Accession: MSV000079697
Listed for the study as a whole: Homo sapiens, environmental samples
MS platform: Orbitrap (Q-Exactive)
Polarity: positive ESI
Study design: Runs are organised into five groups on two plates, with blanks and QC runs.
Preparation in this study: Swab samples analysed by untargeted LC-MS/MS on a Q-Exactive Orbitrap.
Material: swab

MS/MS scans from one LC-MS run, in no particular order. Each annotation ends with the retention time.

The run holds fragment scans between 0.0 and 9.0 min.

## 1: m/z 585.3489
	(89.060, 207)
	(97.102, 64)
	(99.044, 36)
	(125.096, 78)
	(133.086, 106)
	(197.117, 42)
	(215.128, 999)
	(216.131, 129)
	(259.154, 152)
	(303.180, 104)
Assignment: Ion C27H53O13+, likely [M+H]+ of C27H52O13; structure open. RT 210 s.
Peak assignments: 89.060: C4H9O2+; 97.102: C7H13+; 125.096: C8H13O+; 133.086: C6H13O3+; 197.117: C11H17O3+; 215.128: C11H19O4+; 259.154: C13H23O5+; 303.180: C15H27O6+
Candidates for C27H52O13 [M+H]+, with the chance of each: O=C(O)CCCCCCCC(=O)OCCOCCOCCOCCOCCOCCOCCOCCOCCO (in silico), p=9%; O=C(CCCCCCCC(=O)OCCOCCOCCOCCOCCO)OCCOCCOCCOCCO (in silico), p=8%; other, p=83%

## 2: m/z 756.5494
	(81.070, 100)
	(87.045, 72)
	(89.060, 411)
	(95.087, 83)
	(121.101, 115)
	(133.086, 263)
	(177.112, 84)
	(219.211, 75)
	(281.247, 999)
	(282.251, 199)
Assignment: Ion C38H78NO13+, likely [M+NH4]+ of C38H74O13; structure open. RT 340 s.
Peak assignments: 81.070: C6H9+; 87.045: C4H7O2+; 89.060: C4H9O2+; 121.101: C9H13+; 133.086: C6H13O3+; 177.112: C8H17O4+; 219.211: C16H27+; 281.247: C18H33O2+
Candidates for C38H74O13 [M+NH4]+, with the chance of each: CCCCCCC=CCCCCCCCC(=O)OCCOCCOCCOCCOCCOCCOCCOCCOCCOCCOCCO (in silico), p=10%; CCCCCCC(O)CC=CCCCCCCCC(=O)OCCOCCOCCOCCOCCOCCOCCOCCOCCOCCO (in silico), p=3%; other, p=87%

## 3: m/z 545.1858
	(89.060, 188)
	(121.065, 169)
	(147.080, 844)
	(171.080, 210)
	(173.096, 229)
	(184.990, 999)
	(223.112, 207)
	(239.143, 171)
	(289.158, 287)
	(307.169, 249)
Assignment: Formula C28H32O9S, ion [M+H]+. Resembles Prednisolone metasulfobenzoate (CC12C=CC(=O)C=C1CCC1C2C(O)CC2(C)C1CCC2(O)C(=O)COC(=O)c1cccc(S(=O)(=O)O)c1) but not peak for peak; possibly an isomer. Belongs to Steroids and steroid derivatives. RT 219 s.
Peak assignments: 121.065: C8H9O+; 147.080: C10H11O+; 171.080: C12H11O+; 173.096: C12H13O+; 184.990: C7H5O4S+; 223.112: C16H15O+; 239.143: C17H19O+; 289.158: C21H21O+; 307.169: C21H23O2+

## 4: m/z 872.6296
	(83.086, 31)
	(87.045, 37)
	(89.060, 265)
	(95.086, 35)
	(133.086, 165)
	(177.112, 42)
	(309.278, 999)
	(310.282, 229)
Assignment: Ion C44H90NO15+, likely [M+NH4]+ of C44H86O15; structure open. RT 350 s.
Peak assignments: 89.060: C4H9O2+; 133.086: C6H13O3+; 177.112: C8H17O4+; 309.278: C20H37O2+
Candidates for C44H86O15 [M+NH4]+, with the chance of each: CCCCCCCCC=CCCCCCCCC(=O)OCCOCCOCCOCCOCCOCCOCCOCCOCCOCCOCCOCCOCCO (in silico), p=20%; other, p=80%

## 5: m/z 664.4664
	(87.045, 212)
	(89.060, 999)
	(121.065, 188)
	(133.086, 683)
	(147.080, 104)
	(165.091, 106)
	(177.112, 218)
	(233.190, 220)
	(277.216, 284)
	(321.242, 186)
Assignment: Ion C34H66NO11+, likely [M+NH4]+ of C34H62O11; structure open. RT 318 s.
Peak assignments: 87.045: C4H7O2+; 89.060: C4H9O2+; 121.065: C8H9O+; 133.086: C6H13O3+; 147.080: C10H11O+; 165.091: C10H13O2+; 177.112: C8H17O4+; 233.190: C16H25O+; 277.216: C18H29O2+; 321.242: C20H33O3+
Candidates for C34H62O11 [M+NH4]+, with the chance of each: Oxtoxynol-10, CC(C)(C)CC(C)(C)c1ccc(OCCOCCOCCOCCOCCOCCOCCOCCOCCOCCO)cc1, p=28%; CCCCCCCCc1ccc(OCCOCCOCCOCCOCCOCCOCCOCCOCCOCCO)cc1, p=10%; other, p=62%

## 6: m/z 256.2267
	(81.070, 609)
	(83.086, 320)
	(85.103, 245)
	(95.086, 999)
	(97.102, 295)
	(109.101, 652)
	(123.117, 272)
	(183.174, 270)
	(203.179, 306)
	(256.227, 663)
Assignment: Composition C15H30NO2+; not identified further. RT 307 s.
Peak assignments: 81.070: C6H9+; 83.086: C6H11+; 95.086: C7H11+; 97.102: C7H13+; 109.101: C8H13+; 123.117: C9H15+; 183.174: C12H23O+ (C3H7NO lost); 203.179: C15H23+ (2 H2O + NH3 lost); 256.227: precursor

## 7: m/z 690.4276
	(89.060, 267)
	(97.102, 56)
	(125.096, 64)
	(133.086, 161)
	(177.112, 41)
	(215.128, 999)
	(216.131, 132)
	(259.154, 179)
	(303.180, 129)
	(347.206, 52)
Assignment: Ion C31H64NO15+, likely [M+NH4]+ of C31H60O15; structure open. RT 212 s.
Peak assignments: 89.060: C4H9O2+; 97.102: C7H13+; 125.096: C8H13O+; 133.086: C6H13O3+; 177.112: C8H17O4+; 215.128: C11H19O4+; 259.154: C13H23O5+; 303.180: C15H27O6+; 347.206: C17H31O7+
Candidates for C31H60O15 [M+NH4]+, with the chance of each: O=C(O)CCCCCCCC(=O)OCCOCCOCCOCCOCCOCCOCCOCCOCCOCCOCCO (in silico), p=20%; other, p=80%

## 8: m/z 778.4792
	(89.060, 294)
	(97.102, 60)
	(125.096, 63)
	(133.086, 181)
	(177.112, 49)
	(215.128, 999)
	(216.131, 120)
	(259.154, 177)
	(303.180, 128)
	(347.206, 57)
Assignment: Ion C35H72NO17+, likely [M+NH4]+ of C35H68O17; structure open. RT 217 s.
Peak assignments: 89.060: C4H9O2+; 97.102: C7H13+; 125.096: C8H13O+; 133.086: C6H13O3+; 177.112: C8H17O4+; 215.128: C11H19O4+; 259.154: C13H23O5+; 303.180: C15H27O6+; 347.206: C17H31O7+
Candidates for C35H68O17 [M+NH4]+, with the chance of each: O=C(O)CCCCCCCC(=O)OCCOCCOCCOCCOCCOCCOCCOCCOCCOCCOCCOCCOCCO (in silico), p=22%; other, p=78%

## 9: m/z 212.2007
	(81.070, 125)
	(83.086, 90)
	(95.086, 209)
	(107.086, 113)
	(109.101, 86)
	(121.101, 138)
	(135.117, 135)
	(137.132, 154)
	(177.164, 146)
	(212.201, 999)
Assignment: Composition C13H26NO+; not identified further. RT 277 s.
Peak assignments: 81.070: C6H9+; 83.086: C6H11+; 95.086: C7H11+; 107.086: C8H11+; 109.101: C8H13+; 135.117: C10H15+ (C3H11NO lost); 137.132: C10H17+ (C3H9NO lost); 177.164: C13H21+ (H2O + NH3 lost); 212.201: precursor

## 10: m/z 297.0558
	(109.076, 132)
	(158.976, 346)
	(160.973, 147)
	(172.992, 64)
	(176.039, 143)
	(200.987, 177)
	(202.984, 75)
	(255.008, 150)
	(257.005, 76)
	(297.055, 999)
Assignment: C14H14Cl2N2O, [M+H]+: imazalil or an isomer (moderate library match). C=CCOC(Cn1ccnc1)c1ccc(Cl)cc1Cl. Belongs to Benzenoids > Benzene and substituted derivatives. RT 221 s.
Peak assignments: 109.076: C6H9N2+; 158.976: C7H5Cl2+; 172.992: C8H7Cl2+; 176.039: C11H9Cl+•; 200.987: C9H7Cl2O+ (C5H8N2 lost); 255.008: C11H9Cl2N2O+ (C3H6 lost); 297.055: precursor

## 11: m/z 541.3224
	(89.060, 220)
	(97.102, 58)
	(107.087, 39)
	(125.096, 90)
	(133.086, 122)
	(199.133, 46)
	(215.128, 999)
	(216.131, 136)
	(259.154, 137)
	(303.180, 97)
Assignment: Ion C25H49O12+, likely [M+H]+ of C25H48O12; structure open. RT 208 s.
Peak assignments: 89.060: C4H9O2+; 97.102: C7H13+; 125.096: C8H13O+; 133.086: C6H13O3+; 199.133: C11H19O3+; 215.128: C11H19O4+; 259.154: C13H23O5+; 303.180: C15H27O6+
Candidates for C25H48O12 [M+H]+, with the chance of each: O=C(CCCCCCCC(=O)OCCOCCOCCOCCO)OCCOCCOCCOCCO (in silico), p=9%; O=C(O)CCCCCCCC(=O)OCCOCCOCCOCCOCCOCCOCCOCCO (in silico), p=7%; other, p=84%

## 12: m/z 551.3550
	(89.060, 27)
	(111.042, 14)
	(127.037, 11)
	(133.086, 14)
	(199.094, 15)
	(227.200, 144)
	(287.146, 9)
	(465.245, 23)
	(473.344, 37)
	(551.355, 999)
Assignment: Ion C29H52NaO8+, likely [M+Na]+ of C29H52O8; structure open. Class: Benzene and substituted derivatives. RT 326 s.
Peak assignments: 111.042: C4H8NaO2+; 127.037: C4H8NaO3+; 199.094: C8H16NaO4+; 227.200: C14H27O2+; 287.146: C12H24NaO6+; 465.245: C23H38NaO8+ (C6H14 lost); 551.355: precursor
Candidates for C29H52O8 [M+Na]+, with the chance of each: CCCCCCC(C)(C)c1ccc(OCCOCCOCCOCCOCCOCCOCCO)cc1, p=49%; CCC(C)(C)CC(C)(C)c1ccc(OCCOCCOCCOCCOCCOCCOCCO)cc1 (in silico), p=4%; other, p=47%

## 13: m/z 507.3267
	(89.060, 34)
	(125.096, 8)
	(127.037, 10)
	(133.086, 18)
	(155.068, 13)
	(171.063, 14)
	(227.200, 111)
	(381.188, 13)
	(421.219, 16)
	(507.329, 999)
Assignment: Ion C27H48NaO7+, likely [M+Na]+ of C27H48O7; structure open. Class: Benzene and substituted derivatives. This ion alone may not settle the call. RT 328 s.
Peak assignments: 125.096: C8H13O+; 127.037: C4H8NaO3+; 155.068: C6H12NaO3+; 171.063: C6H12NaO4+; 227.200: C14H27O2+; 381.188: C18H30NaO7+; 421.219: C21H34NaO7+ (C6H14 lost); 507.329: precursor

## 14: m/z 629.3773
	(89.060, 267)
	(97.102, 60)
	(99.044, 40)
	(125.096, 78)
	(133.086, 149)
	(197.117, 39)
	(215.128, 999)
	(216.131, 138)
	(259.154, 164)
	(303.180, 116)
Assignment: Ion C29H57O14+, likely [M+H]+ of C29H56O14; structure open. RT 213 s.
Peak assignments: 89.060: C4H9O2+; 97.102: C7H13+; 99.044: C5H7O2+; 125.096: C8H13O+; 133.086: C6H13O3+; 215.128: C11H19O4+; 259.154: C13H23O5+; 303.180: C15H27O6+
Candidates for C29H56O14 [M+H]+, with the chance of each: O=C(O)CCCCCCCC(=O)OCCOCCOCCOCCOCCOCCOCCOCCOCCOCCO (in silico), p=14%; O=C(CCCCCCCC(=O)OCCOCCOCCOCCOCCO)OCCOCCOCCOCCOCCO (in silico), p=3%; O=C(CCCCCCCC(=O)OCCOCCOCCOCCOCCOCCO)OCCOCCOCCOCCO (in silico), p=3%; other, p=80%

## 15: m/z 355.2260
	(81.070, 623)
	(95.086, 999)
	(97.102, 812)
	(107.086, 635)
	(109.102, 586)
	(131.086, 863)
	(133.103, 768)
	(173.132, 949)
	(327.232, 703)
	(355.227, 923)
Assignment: Composition C23H31O3+; not identified further. RT 287 s.
Peak assignments: 81.070: C6H9+; 95.086: C7H11+; 97.102: C7H13+; 107.086: C8H11+; 109.102: C8H13+; 131.086: C10H11+; 173.132: C13H17+; 327.232: C22H31O2+ (CO lost); 355.227: precursor
Candidates for C23H30O3 [M+H]+, with the chance of each: CC(C)c1ccc2c(c1)CCC1C2(C)CCCC1(C)C1CC(=O)OC1=O (in silico), p=10%; other, p=90%

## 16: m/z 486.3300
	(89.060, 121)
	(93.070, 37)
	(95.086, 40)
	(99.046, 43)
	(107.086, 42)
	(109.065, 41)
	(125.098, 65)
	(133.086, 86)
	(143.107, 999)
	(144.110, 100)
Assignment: Ion C22H48NO10+, likely [M+NH4]+ of C22H44O10; structure open. RT 233 s.
Peak assignments: 89.060: C4H9O2+; 107.086: C8H11+; 109.065: C7H9O+; 133.086: C6H13O3+; 143.107: C8H15O2+
Candidates for C22H44O10 [M+NH4]+, with the chance of each: CCCCCC(=O)OCCOCCOCCOCCOCCOCCOCCOCCO, p=53%; other, p=47%

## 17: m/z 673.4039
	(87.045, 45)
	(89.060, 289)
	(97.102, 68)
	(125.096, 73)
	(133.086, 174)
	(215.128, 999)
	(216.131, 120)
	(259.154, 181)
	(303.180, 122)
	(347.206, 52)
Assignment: Composition C31H61O15+; not identified further. RT 213 s.
Peak assignments: 87.045: C4H7O2+; 89.060: C4H9O2+; 97.102: C7H13+; 125.096: C8H13O+; 133.086: C6H13O3+; 215.128: C11H19O4+; 259.154: C13H23O5+; 303.180: C15H27O6+; 347.206: C17H31O7+

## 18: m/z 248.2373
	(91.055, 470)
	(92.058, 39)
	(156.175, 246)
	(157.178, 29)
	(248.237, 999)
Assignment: Composition C17H30N+; not identified further. Class: Benzene and substituted derivatives. RT 256 s.
Peak assignments: 91.055: C7H7+; 156.175: C10H22N+ (C7H8 lost); 248.237: precursor

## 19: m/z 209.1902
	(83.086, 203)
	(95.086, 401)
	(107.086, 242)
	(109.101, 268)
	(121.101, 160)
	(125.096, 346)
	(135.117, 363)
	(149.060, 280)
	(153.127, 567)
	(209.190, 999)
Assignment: Composition C14H25O+; not identified further. RT 284 s.
Peak assignments: 83.086: C6H11+; 95.086: C7H11+; 107.086: C8H11+; 109.101: C8H13+; 121.101: C9H13+ (C5H12O lost); 125.096: C8H13O+ (C6H12 lost); 135.117: C10H15+ (C4H10O lost); 153.127: C10H17O+ (C4H8 lost); 209.190: precursor

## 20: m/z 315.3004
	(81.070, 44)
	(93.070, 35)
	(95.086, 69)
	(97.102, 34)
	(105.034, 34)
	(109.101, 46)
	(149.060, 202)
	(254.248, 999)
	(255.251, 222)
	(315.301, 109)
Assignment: Ion C18H39N2O2+, likely [M+H]+ of C18H38N2O2; structure open. RT 289 s.
Peak assignments: 81.070: C6H9+; 95.086: C7H11+; 109.101: C8H13+; 254.248: C16H32NO+ (C2H7NO lost); 315.301: precursor

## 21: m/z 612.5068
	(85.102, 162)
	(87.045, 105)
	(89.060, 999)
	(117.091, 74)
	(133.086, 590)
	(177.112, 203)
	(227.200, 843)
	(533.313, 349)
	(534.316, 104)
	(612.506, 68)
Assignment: Ion C32H70NO9+, likely [M+NH4]+ of C32H66O9; structure open. Class: Organooxygen compounds. RT 360 s.
Peak assignments: 85.102: C6H13+; 87.045: C4H7O2+; 117.091: C6H13O2+; 227.200: C14H27O2+; 612.506: precursor
Candidates for C32H66O9 [M+NH4]+, with the chance of each: CCCCCCCCCCCCCCCCOCCOCCOCCOCCOCCOCCOCCOCCO, p=43%; other, p=57%
